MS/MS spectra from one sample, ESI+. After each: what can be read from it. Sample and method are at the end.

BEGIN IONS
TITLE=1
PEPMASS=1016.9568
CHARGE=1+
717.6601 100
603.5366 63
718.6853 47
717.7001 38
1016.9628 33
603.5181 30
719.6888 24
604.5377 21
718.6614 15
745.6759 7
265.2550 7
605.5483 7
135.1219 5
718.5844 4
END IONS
The ion is C65H126NO6+. Eluted at 11.7 min. Energy setting: 20.
Assigned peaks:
  603.5366 = C39H71O4+
  605.5483 = C39H73O4+
  717.6601 = C46H87NO4+•
  719.6888 = C47H91O4+
  1016.9628 = precursor

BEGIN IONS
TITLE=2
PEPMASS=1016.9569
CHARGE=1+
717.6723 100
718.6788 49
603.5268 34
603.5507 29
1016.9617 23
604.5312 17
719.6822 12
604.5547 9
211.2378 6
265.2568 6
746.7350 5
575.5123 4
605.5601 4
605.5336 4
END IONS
Ion C65H126NO6+, likely [M+NH4]+ of C65H122O6; structure open. Eluted at 11.7 min. Energy setting: 20.
Assigned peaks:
  604.5312 = C38H70NO4+
  717.6723 = C47H89O4+
  746.7350 = C49H96NO3+
  1016.9617 = precursor

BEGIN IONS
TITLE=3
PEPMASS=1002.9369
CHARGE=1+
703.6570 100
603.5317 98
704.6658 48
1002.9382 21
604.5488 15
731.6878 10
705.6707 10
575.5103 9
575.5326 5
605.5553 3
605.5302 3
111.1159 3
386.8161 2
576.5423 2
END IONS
Level 3: TG 61:2 | C64H120O6 | [M+NH4]+. Sum composition; the individual chains are not resolved. Eluted at 11.4 min. Energy setting: 20.
Assigned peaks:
  603.5317 = C39H71O4+
  604.5488 = C35H74NO6+
  703.6570 = C46H87O4+
  731.6878 = C48H91O4+
  1002.9382 = precursor

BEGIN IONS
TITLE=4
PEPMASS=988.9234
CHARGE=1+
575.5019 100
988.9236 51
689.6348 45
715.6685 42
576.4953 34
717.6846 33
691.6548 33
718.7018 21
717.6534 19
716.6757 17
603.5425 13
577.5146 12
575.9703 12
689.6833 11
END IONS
The ion is C63H122NO6+. Eluted at 11.2 min. Energy setting: 20.
Assigned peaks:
  575.5019 = C37H67O4+
  576.4953 = C36H66NO4+
  689.6348 = C44H83NO4+•
  689.6833 = C46H89O3+
  716.6757 = C43H90NO6+
  988.9236 = precursor

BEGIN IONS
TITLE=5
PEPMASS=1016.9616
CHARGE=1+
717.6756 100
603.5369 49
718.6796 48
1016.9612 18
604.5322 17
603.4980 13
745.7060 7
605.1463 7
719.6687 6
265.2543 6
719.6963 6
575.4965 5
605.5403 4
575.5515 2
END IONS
Ion C65H126NO6+, likely [M+NH4]+ of C65H122O6; structure open. Class: Glycerolipids. Eluted at 11.7 min. Energy setting: 20.
Assigned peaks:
  265.2543 = C18H33O+
  603.5369 = C39H71O4+
  604.5322 = C38H70NO4+
  717.6756 = C47H89O4+
  745.7060 = C49H93O4+
  1016.9612 = precursor

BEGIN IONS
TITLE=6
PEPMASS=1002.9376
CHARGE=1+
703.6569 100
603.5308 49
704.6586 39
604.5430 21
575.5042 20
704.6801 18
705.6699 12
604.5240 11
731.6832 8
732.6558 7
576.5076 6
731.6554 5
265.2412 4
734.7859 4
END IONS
The ion is C64H124NO6+. Class: Glycerolipids. Eluted at 11.4 min. Energy setting: 20.
Assigned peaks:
  575.5042 = C37H67O4+
  603.5308 = C39H71O4+
  604.5430 = C39H72O4+•
  703.6569 = C46H87O4+
  731.6554 = C47H87O5+

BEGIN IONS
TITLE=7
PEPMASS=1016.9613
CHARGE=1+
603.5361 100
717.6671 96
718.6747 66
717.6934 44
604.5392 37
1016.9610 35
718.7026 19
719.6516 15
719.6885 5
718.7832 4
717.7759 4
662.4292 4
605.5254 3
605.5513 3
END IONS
The ion is C65H126NO6+. Class: Glycerolipids. Eluted at 11.7 min. Energy setting: 20.
Assigned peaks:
  603.5361 = C39H71O4+
  717.6671 = C46H87NO4+•
  718.6747 = C46H88NO4+
  718.7026 = C47H92NO3+
  719.6516 = C46H87O5+
  719.6885 = C47H91O4+
  1016.9610 = precursor

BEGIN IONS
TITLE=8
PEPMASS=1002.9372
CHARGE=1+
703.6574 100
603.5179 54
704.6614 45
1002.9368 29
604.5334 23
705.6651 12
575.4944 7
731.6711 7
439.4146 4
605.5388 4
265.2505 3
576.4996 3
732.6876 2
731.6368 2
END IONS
The ion is C64H124NO6+. Eluted at 11.4 min. Energy setting: 20.
Assigned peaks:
  604.5334 = C38H70NO4+
  703.6574 = C46H87O4+
  1002.9368 = precursor

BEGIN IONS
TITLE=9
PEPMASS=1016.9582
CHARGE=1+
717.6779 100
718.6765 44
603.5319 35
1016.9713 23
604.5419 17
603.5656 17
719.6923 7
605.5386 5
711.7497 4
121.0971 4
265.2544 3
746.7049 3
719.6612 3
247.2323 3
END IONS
Lipid: TG 62:2 (C65H122O6, [M+NH4]+). Only the total of carbons and double bonds is known. Eluted at 11.7 min. Energy setting: 20.
Assigned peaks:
  603.5319 = C39H71O4+
  604.5419 = C39H72O4+•
  717.6779 = C47H89O4+
  719.6923 = C47H91O4+

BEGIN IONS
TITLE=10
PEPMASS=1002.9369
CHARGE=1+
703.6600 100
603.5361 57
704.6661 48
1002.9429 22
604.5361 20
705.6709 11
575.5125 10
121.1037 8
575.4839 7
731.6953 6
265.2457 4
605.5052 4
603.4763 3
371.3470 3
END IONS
Level 3: TG 61:2 | C64H120O6 | [M+NH4]+. Eluted at 11.4 min. Energy setting: 20.
Assigned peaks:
  603.5361 = C39H71O4+
  703.6600 = C46H87O4+
  731.6953 = C48H91O4+
  1002.9429 = precursor

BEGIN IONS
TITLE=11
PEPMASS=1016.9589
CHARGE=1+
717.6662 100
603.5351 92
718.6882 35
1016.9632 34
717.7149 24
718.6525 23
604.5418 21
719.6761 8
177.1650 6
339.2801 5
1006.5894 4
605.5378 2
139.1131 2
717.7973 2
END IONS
The ion is C65H126NO6+. Class: Glycerolipids. Eluted at 11.7 min. Energy setting: 20.
Assigned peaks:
  603.5351 = C39H71O4+
  604.5418 = C39H72O4+•
  717.6662 = C46H87NO4+•
  717.7149 = C48H93O3+
  1016.9632 = precursor

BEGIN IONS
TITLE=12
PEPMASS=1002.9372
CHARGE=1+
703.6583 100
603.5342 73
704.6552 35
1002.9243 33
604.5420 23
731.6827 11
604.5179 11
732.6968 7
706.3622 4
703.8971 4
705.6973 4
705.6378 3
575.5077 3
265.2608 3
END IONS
The ion is C64H124NO6+. Class: Glycerolipids. Eluted at 11.4 min. Energy setting: 20.
Assigned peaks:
  603.5342 = C39H71O4+
  604.5420 = C39H72O4+•
  703.6583 = C46H87O4+
  704.6552 = C45H86NO4+
  731.6827 = C47H89NO4+•

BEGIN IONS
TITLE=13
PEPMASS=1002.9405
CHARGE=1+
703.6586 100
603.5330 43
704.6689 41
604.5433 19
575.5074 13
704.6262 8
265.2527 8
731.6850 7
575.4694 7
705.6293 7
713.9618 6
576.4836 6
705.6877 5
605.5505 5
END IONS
[M+NH4]+ of TG 61:2, C64H120O6 (rule-based lipid annotation). Eluted at 11.4 min. Energy setting: 20.
Assigned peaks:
  265.2527 = C18H33O+
  603.5330 = C39H71O4+
  604.5433 = C39H72O4+•
  605.5505 = C39H73O4+
  703.6586 = C46H87O4+

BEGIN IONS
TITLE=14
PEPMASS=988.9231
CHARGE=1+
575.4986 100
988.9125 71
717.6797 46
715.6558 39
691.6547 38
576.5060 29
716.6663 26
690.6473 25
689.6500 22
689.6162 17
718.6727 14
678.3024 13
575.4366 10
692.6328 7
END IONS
Level 3: TG 60:2 | C63H118O6 | [M+NH4]+. Eluted at 11.2 min. Energy setting: 20.
Assigned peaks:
  715.6558 = C47H87O4+
  716.6663 = C47H88O4+•
  717.6797 = C47H89O4+
  718.6727 = C46H88NO4+

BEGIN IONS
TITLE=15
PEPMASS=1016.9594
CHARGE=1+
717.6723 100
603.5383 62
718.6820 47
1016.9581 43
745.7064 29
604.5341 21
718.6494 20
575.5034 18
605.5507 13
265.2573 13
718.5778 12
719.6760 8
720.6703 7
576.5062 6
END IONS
The ion is C65H126NO6+. Class: Glycerolipids. Eluted at 11.7 min. Energy setting: 20.
Assigned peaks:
  575.5034 = C37H67O4+
  603.5383 = C39H71O4+
  604.5341 = C38H70NO4+
  605.5507 = C39H73O4+
  717.6723 = C47H89O4+
  718.6494 = C46H86O5+•
  745.7064 = C49H93O4+
  1016.9581 = precursor

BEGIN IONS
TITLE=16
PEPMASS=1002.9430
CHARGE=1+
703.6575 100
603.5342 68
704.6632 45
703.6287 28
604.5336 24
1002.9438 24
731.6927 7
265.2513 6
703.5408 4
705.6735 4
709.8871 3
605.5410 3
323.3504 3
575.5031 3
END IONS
The ion is C64H124NO6+. Class: Glycerolipids. Eluted at 11.4 min. Energy setting: 20.
Assigned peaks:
  265.2513 = C18H33O+
  603.5342 = C39H71O4+
  604.5336 = C38H70NO4+
  703.6575 = C46H87O4+
  731.6927 = C48H91O4+
  1002.9438 = precursor

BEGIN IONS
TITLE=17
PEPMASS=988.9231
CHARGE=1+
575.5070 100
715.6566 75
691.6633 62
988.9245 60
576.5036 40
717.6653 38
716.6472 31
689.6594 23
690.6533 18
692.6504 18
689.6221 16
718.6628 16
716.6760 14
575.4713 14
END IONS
The ion is C63H122NO6+. Class: Glycerolipids. Eluted at 11.2 min. Energy setting: 20.
Assigned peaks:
  575.5070 = C37H67O4+
  691.6633 = C45H87O4+
  715.6566 = C47H87O4+
  716.6760 = C43H90NO6+
  717.6653 = C46H87NO4+•
  988.9245 = precursor

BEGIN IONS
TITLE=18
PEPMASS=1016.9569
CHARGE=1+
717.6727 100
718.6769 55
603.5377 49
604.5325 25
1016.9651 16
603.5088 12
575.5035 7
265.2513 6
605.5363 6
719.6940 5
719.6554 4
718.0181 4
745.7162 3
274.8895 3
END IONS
The ion is C65H126NO6+. Class: Glycerolipids. Eluted at 11.7 min. Energy setting: 20.
Assigned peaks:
  265.2513 = C18H33O+
  575.5035 = C37H67O4+
  603.5377 = C39H71O4+
  604.5325 = C38H70NO4+
  717.6727 = C47H89O4+
  719.6554 = C46H87O5+
  719.6940 = C47H91O4+
  1016.9651 = precursor

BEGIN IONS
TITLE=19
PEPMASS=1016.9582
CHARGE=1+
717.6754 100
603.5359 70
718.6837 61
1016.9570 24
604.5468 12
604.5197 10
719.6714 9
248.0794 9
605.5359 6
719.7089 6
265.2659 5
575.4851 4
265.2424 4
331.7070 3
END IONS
[M+NH4]+ of TG 62:2, C65H122O6 (rule-based lipid annotation). Sum composition; the individual chains are not resolved. Eluted at 11.7 min. Energy setting: 20.
Assigned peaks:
  603.5359 = C39H71O4+
  717.6754 = C47H89O4+
  1016.9570 = precursor

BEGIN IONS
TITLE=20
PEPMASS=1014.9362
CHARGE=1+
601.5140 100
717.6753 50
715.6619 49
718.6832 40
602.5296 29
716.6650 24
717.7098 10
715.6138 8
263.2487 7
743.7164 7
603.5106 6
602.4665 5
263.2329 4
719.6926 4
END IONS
Level 3: TG 62:3 | C65H120O6 | [M+NH4]+. Only the total of carbons and double bonds is known. Eluted at 11.2 min. Energy setting: 20.
Assigned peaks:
  602.5296 = C39H70O4+•
  715.6619 = C47H87O4+
  717.6753 = C47H89O4+
  717.7098 = C48H93O3+

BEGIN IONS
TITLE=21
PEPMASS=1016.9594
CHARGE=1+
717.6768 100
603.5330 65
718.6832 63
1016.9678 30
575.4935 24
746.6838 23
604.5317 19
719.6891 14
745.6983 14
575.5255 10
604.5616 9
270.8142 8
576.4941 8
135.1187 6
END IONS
The ion is C65H126NO6+. Eluted at 11.7 min. Energy setting: 20.
Assigned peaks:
  575.4935 = C36H65NO4+•
  575.5255 = C34H71O6+
  603.5330 = C39H71O4+
  604.5317 = C38H70NO4+
  717.6768 = C47H89O4+
  745.6983 = C48H91NO4+•
  1016.9678 = precursor

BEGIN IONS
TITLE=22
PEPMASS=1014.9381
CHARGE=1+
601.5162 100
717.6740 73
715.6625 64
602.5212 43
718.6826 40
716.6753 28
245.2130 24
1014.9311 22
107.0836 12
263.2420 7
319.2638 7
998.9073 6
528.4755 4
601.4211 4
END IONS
The ion is C65H124NO6+. Class: Glycerolipids. Eluted at 11.2 min. Energy setting: 20.
Assigned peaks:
  245.2130 = C17H27N+•
  319.2638 = C21H35O2+
  601.5162 = C39H69O4+
  715.6625 = C47H87O4+
  716.6753 = C43H90NO6+
  717.6740 = C47H89O4+
  998.9073 = C64H120NO6+ loss of CH4
  1014.9311 = precursor

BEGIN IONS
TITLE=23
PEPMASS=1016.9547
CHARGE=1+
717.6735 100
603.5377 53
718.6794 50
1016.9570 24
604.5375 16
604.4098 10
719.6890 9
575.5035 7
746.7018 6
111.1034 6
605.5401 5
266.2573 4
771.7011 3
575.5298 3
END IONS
[M+NH4]+ of TG 62:2, C65H122O6 (rule-based lipid annotation). Only the total of carbons and double bonds is known. Eluted at 11.7 min. Energy setting: 20.
Assigned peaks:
  575.5035 = C37H67O4+
  603.5377 = C39H71O4+
  717.6735 = C47H89O4+
  719.6890 = C47H91O4+
  746.7018 = C48H92NO4+
  1016.9570 = precursor

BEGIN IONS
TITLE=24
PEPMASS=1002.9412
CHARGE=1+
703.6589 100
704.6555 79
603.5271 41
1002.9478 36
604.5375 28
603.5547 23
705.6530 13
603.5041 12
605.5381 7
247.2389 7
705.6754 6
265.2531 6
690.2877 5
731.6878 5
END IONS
The ion is C64H124NO6+. Class: Glycerolipids. Eluted at 11.3 min. Energy setting: 20.
Assigned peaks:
  265.2531 = C18H33O+
  603.5547 = C36H75O6+
  703.6589 = C46H87O4+
  704.6555 = C45H86NO4+
  705.6754 = C46H89O4+
  731.6878 = C48H91O4+
  1002.9478 = precursor

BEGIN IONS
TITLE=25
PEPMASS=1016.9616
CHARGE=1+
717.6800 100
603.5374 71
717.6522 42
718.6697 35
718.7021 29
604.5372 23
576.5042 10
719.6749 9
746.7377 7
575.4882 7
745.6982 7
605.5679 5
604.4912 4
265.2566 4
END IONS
The ion is C65H126NO6+. Class: Glycerolipids. Eluted at 11.7 min. Energy setting: 20.
Assigned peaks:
  603.5374 = C39H71O4+
  717.6800 = C47H89O4+
  718.6697 = C46H88NO4+
  746.7377 = C49H96NO3+

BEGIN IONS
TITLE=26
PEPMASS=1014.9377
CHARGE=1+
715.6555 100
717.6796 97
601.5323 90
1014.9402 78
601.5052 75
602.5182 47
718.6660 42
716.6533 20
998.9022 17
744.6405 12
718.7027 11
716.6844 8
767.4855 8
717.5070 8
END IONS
The ion is C65H124NO6+. Class: Glycerolipids. Eluted at 11.3 min. Energy setting: 20.
Assigned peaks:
  601.5052 = C38H67NO4+•
  602.5182 = C38H68NO4+
  715.6555 = C47H87O4+
  716.6533 = C46H86NO4+
  717.6796 = C47H89O4+
  718.6660 = C46H88NO4+
  718.7027 = C47H92NO3+
  1014.9402 = precursor

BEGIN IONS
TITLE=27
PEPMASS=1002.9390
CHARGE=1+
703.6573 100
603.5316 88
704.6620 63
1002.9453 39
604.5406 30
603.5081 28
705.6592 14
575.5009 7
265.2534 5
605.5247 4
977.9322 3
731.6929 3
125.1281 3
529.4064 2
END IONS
[M+NH4]+ of TG 61:2, C64H120O6 (rule-based lipid annotation). Sum composition; the individual chains are not resolved. Eluted at 11.4 min. Energy setting: 20.
Assigned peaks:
  265.2534 = C18H33O+
  575.5009 = C37H67O4+
  603.5316 = C39H71O4+
  604.5406 = C39H72O4+•
  703.6573 = C46H87O4+
  1002.9453 = precursor

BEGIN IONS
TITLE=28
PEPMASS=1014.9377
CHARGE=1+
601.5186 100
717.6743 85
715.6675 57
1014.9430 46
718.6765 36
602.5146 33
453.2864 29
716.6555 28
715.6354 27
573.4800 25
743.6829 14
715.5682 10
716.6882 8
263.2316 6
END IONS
The ion is C65H124NO6+. Class: Glycerolipids. Eluted at 11.3 min. Energy setting: 20.
Assigned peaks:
  601.5186 = C39H69O4+
  602.5146 = C38H68NO4+
  716.6555 = C46H86NO4+
  716.6882 = C47H90NO3+
  717.6743 = C47H89O4+
  743.6829 = C48H89NO4+•
  1014.9430 = precursor

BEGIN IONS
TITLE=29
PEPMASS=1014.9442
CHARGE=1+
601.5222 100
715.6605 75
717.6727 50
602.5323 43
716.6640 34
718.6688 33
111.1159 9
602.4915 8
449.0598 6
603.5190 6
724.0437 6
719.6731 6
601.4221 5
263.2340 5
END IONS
The ion is C65H124NO6+. Class: Glycerolipids. Eluted at 11.2 min. Energy setting: 20.
Assigned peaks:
  111.1159 = C8H15+
  601.5222 = C39H69O4+
  602.5323 = C35H72NO6+
  715.6605 = C47H87O4+
  717.6727 = C47H89O4+
  718.6688 = C46H88NO4+

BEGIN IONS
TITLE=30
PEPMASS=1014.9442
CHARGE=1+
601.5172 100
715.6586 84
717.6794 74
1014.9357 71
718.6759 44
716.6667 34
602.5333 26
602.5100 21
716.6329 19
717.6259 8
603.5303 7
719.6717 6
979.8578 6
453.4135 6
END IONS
The ion is C65H124NO6+. Class: Glycerolipids. Eluted at 11.2 min. Energy setting: 20.
Assigned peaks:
  601.5172 = C39H69O4+
  602.5333 = C35H72NO6+
  715.6586 = C47H87O4+
  716.6329 = C46H84O5+•
  716.6667 = C47H88O4+•
  717.6794 = C47H89O4+
  1014.9357 = precursor

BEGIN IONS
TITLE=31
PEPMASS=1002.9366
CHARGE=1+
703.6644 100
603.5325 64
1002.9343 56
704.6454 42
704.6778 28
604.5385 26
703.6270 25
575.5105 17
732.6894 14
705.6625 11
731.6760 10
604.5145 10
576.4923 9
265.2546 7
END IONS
[M+NH4]+ of TG 61:2, C64H120O6 (rule-based lipid annotation). Sum composition; the individual chains are not resolved. Eluted at 11.4 min. Energy setting: 20.
Assigned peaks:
  603.5325 = C39H71O4+
  703.6270 = C45H83O5+
  703.6644 = C46H87O4+
  731.6760 = C47H89NO4+•
  732.6894 = C47H90NO4+
  1002.9343 = precursor

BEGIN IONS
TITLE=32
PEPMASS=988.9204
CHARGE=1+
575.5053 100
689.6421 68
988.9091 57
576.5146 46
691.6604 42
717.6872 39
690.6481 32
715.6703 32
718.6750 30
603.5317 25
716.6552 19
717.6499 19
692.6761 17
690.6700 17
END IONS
The ion is C63H122NO6+. Eluted at 11.2 min. Energy setting: 20.
Assigned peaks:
  575.5053 = C37H67O4+
  576.5146 = C37H68O4+•
  603.5317 = C39H71O4+
  689.6421 = C45H85O4+
  691.6604 = C45H87O4+
  716.6552 = C46H86NO4+
  718.6750 = C46H88NO4+

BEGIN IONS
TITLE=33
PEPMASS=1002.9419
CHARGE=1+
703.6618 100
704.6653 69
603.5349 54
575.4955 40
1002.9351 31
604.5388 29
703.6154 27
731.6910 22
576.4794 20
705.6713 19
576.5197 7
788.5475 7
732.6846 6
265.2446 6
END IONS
The ion is C64H124NO6+. Class: Glycerolipids. Eluted at 11.4 min. Energy setting: 20.
Assigned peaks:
  576.5197 = C33H70NO6+
  603.5349 = C39H71O4+
  604.5388 = C39H72O4+•
  703.6154 = C44H81NO5+•
  703.6618 = C46H87O4+
  731.6910 = C48H91O4+
  732.6846 = C47H90NO4+
  1002.9351 = precursor

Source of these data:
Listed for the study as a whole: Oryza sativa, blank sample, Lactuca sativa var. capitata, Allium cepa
MS platform: Waters Xevo G2 Q-Tof
This injection: organism: Persea americana; tissue: fruit storage parenchyma(fruit flesh)
Title: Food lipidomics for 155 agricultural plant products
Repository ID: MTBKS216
